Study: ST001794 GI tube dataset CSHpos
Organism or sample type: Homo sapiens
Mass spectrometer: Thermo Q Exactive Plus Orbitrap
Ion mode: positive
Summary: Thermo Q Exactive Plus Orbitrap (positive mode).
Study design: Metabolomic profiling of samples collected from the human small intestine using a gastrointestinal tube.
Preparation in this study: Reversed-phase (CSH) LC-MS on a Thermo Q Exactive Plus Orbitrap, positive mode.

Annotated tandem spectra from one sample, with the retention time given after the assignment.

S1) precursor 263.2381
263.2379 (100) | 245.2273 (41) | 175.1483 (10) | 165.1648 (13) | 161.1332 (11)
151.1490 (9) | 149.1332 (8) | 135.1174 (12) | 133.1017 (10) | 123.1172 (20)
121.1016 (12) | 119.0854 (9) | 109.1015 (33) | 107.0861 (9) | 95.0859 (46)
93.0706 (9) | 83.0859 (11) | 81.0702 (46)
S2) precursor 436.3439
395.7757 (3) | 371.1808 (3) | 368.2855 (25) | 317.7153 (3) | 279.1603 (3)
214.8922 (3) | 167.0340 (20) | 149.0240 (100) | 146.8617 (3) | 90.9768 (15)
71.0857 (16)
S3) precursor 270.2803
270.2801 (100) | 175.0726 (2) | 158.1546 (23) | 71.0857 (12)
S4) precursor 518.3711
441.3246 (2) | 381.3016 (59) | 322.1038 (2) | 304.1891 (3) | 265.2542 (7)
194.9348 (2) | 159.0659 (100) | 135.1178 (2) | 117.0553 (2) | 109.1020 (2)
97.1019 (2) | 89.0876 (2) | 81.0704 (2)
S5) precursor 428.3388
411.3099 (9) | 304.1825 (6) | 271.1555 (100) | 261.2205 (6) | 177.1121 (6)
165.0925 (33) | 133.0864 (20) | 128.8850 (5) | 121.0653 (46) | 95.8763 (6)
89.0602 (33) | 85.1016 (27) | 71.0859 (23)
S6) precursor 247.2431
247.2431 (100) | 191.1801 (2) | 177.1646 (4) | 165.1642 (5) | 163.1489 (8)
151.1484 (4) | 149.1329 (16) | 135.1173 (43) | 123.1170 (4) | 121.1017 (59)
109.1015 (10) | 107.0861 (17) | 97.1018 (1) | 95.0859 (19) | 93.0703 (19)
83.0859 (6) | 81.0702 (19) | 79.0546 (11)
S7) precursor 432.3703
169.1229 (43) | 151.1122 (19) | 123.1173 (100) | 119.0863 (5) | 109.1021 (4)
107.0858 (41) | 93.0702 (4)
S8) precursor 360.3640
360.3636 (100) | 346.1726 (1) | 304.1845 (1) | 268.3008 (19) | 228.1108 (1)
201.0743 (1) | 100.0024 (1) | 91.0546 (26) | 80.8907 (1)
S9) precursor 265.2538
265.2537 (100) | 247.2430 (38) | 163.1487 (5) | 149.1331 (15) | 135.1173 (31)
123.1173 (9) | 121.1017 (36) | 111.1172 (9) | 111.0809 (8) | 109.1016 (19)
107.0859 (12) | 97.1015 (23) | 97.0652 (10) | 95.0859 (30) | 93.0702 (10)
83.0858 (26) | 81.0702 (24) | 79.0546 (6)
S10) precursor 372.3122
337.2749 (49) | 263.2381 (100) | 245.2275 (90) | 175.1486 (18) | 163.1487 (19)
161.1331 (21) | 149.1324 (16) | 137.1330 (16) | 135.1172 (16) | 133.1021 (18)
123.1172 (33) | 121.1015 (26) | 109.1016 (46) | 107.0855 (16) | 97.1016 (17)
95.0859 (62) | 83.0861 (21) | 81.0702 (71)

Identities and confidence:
S1 (263.2381): The ion is C18H31O+. Likely class: Fatty Acyls. Observed at 2.21 min.
Peak assignments: m/z 81.0702 C6H9+ | m/z 83.0859 C6H11+ | m/z 93.0706 C7H9+ | m/z 95.0859 C7H11+ | m/z 107.0861 C8H11+ | m/z 109.1015 C8H13+ | m/z 119.0854 C9H11+ | m/z 121.1016 C9H13+ | m/z 123.1172 C9H15+ | m/z 133.1017 C10H13+ | m/z 135.1174 C10H15+ | m/z 149.1332 C11H17+ | m/z 151.1490 C11H19+ | m/z 161.1332 C12H17+ | m/z 165.1648 C12H21+ (loss of C6H10O) | m/z 175.1483 C13H19+ (loss of C5H12O) | m/z 245.2273 C18H29+ (loss of H2O) | m/z 263.2379 precursor
S2 (436.3439): Ion C26H46NO4+, likely [M+NH4]+ of C26H42O4; structure open. Likely class: Benzene and substituted derivatives. (p = 0.90). Observed at 3.09 min.
Peak assignments: m/z 71.0857 C5H11+ | m/z 149.0240 C8H5O3+ | m/z 167.0340 C8H7O4+
Candidates for C26H42O4 [M+NH4]+, with the chance of each: Dinonyl phthalate, CCCCCCCCCOC(=O)c1ccccc1C(=O)OCCCCCCCCC 11% | Octyl decyl phthalate, CCCCCCCCCCOC(=O)c1ccccc1C(=O)OCCCCCCCC 5% | 1-O-heptyl 2-O-undecyl benzene-1,2-dicarboxylate, CCCCCCCCCCCOC(=O)c1ccccc1C(=O)OCCCCCCC 4% | bis(2-ethylheptyl) benzene-1,2-dicarboxylate, CCCCCC(CC)COC(=O)c1ccccc1C(=O)OCC(CC)CCCCC 3% | other 77%
S3 (270.2803): The ion is C17H36NO+. Observed at 2.48 min.
Peak assignments: m/z 71.0857 C5H11+ | m/z 158.1546 C9H20NO+ | m/z 270.2801 precursor
S4 (518.3711): Ion C27H52NO8+, likely [M+NH4]+ of C27H48O8; structure open. Observed at 3.01 min.
Peak assignments: m/z 159.0659 C7H11O4+ | m/z 265.2542 C18H33O+ | m/z 381.3016 C23H41O4+
Candidates for C27H48O8 [M+NH4]+, with the chance of each: 2,3-diacetyloxypropyl 12-acetyloxyoctadecanoate, CCCCCCC(CCCCCCCCCCC(=O)OCC(COC(C)=O)OC(C)=O)OC(C)=O 45% | 1,3-diacetyloxypropan-2-yl 12-acetyloxyoctadecanoate, CCCCCCC(CCCCCCCCCCC(=O)OC(COC(C)=O)COC(C)=O)OC(C)=O 7% | CCCCCCCC(CCCCCCCCCC(=O)OCC(COC(C)=O)OC(C)=O)OC(C)=O 6% | 2,3-diacetyloxypropyl 9-acetyloxyoctadecanoate, CCCCCCCCCC(CCCCCCCC(=O)OCC(COC(C)=O)OC(C)=O)OC(C)=O 4% | 1,3-diacetyloxypropan-2-yl 10-acetyloxyoctadecanoate, CCCCCCCCC(CCCCCCCCC(=O)OC(COC(C)=O)COC(C)=O)OC(C)=O 3% | other 35%
S5 (428.3388): Ion C24H46NO5+, likely [M+NH4]+ of C24H42O5; structure open. (p = 0.99). Observed at 1.94 min.
Peak assignments: m/z 71.0859 C5H11+ | m/z 85.1016 C6H13+ | m/z 121.0653 C8H9O+ | m/z 165.0925 C10H13O2+ | m/z 271.1555 C14H23O5+
S6 (247.2431): The ion is C18H31+. (p = 1.00). Observed at 2.88 min.
Peak assignments: m/z 79.0546 C6H7+ | m/z 81.0702 C6H9+ | m/z 83.0859 C6H11+ | m/z 93.0703 C7H9+ | m/z 95.0859 C7H11+ | m/z 107.0861 C8H11+ | m/z 109.1015 C8H13+ | m/z 121.1017 C9H13+ | m/z 123.1170 C9H15+ | m/z 135.1173 C10H15+ | m/z 149.1329 C11H17+ (loss of C7H14) | m/z 151.1484 C11H19+ (loss of C7H12) | m/z 163.1489 C12H19+ (loss of C6H12) | m/z 165.1642 C12H21+ (loss of C6H10) | m/z 177.1646 C13H21+ (loss of C5H10) | m/z 247.2431 precursor
S7 (432.3703): The ion is best explained as C24H50NO5+. Observed at 2.31 min.
Peak assignments: m/z 93.0702 C7H9+ | m/z 107.0858 C8H11+ | m/z 109.1021 C8H13+ | m/z 119.0863 C9H11+ | m/z 123.1173 C9H15+ | m/z 151.1122 C10H15O+ | m/z 169.1229 C10H17O2+
S8 (360.3640): Cetalkonium, CCCCCCCCCCCCCCCC[N+](C)(C)Cc1ccccc1 or a close isomer (C25H46N, [M]+). Likely class: Benzene and substituted derivatives. Observed at 2.30 min.
Peak assignments: m/z 91.0546 C7H7+ | m/z 268.3008 C18H38N+ (loss of C7H8) | m/z 360.3636 precursor
Candidates for C25H46N [M]+, with the chance of each: Cetalkonium, CCCCCCCCCCCCCCCC[N+](C)(C)Cc1ccccc1 90% | other 10%
S9 (265.2538): The ion is C18H33O+. Likely class: Fatty Acyls. Observed at 2.85 min.
Peak assignments: m/z 79.0546 C6H7+ | m/z 81.0702 C6H9+ | m/z 83.0858 C6H11+ | m/z 93.0702 C7H9+ | m/z 95.0859 C7H11+ | m/z 97.0652 C6H9O+ | m/z 97.1015 C7H13+ | m/z 107.0859 C8H11+ | m/z 109.1016 C8H13+ | m/z 111.0809 C7H11O+ | m/z 111.1172 C8H15+ | m/z 121.1017 C9H13+ | m/z 123.1173 C9H15+ | m/z 135.1173 C10H15+ | m/z 149.1331 C11H17+ | m/z 163.1487 C12H19+ | m/z 247.2430 C18H31+ (loss of H2O) | m/z 265.2537 precursor
S10 (372.3122): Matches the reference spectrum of MG 18:2: C21H38O4, ion [M+NH4]+. Double-bond position and branching are not determined. Belongs to monoacylglycerol. Observed at 2.25 min.
Peak assignments: m/z 81.0702 C6H9+ | m/z 83.0861 C6H11+ | m/z 95.0859 C7H11+ | m/z 97.1016 C7H13+ | m/z 107.0855 C8H11+ | m/z 109.1016 C8H13+ | m/z 121.1015 C9H13+ | m/z 123.1172 C9H15+ | m/z 133.1021 C10H13+ | m/z 135.1172 C10H15+ | m/z 137.1330 C10H17+ | m/z 149.1324 C11H17+ | m/z 161.1331 C12H17+ | m/z 163.1487 C12H19+ | m/z 175.1486 C13H19+ | m/z 245.2275 C18H29+ | m/z 263.2381 C18H31O+ | m/z 337.2749 C21H37O3+ (loss of H2O + NH3)
